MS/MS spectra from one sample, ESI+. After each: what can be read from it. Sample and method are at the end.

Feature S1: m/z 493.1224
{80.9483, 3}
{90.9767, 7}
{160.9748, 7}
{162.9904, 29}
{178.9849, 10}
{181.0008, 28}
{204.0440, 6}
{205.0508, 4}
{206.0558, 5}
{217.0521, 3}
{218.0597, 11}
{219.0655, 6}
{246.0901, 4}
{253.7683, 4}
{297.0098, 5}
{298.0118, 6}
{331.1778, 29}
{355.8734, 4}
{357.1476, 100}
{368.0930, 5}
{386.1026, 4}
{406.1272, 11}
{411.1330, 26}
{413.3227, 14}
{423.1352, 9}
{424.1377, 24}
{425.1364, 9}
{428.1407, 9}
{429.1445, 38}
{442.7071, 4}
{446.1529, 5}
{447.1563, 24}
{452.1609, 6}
No annotation. Elutes at 13.1 min.

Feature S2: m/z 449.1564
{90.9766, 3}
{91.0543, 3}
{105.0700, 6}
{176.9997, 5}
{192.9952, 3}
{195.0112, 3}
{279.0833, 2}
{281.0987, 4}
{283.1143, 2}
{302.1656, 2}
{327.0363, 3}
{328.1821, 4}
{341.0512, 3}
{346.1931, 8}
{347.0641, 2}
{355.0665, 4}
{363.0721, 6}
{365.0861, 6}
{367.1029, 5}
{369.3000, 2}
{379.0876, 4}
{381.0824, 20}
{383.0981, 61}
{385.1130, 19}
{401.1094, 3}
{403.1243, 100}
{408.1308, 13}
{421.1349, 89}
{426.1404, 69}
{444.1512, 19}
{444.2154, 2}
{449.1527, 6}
No confident match or formula. Elutes at 13.1 min.

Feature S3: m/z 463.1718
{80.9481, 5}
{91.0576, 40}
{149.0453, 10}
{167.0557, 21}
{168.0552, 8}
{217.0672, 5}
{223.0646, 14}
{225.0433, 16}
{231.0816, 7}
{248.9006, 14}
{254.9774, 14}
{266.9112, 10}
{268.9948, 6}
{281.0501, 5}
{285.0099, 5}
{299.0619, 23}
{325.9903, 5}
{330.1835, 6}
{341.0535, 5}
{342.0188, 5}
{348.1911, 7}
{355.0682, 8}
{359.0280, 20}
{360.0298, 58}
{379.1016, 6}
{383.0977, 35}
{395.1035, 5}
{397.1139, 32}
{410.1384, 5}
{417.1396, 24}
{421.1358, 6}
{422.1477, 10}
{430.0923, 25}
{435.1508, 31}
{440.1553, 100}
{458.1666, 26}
Not annotated. Elutes at 13.2 min.

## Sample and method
Source given for the study: environmental samples
Instrument: Q Exactive
Preparation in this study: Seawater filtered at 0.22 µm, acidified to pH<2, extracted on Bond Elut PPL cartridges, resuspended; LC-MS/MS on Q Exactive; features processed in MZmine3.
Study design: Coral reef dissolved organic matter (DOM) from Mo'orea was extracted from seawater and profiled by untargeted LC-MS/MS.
Setting: coral reef, Mo'orea
Material: seawater DOM (PPL extract)
Method: Q Exactive LC-MS/MS, PPL extract
Data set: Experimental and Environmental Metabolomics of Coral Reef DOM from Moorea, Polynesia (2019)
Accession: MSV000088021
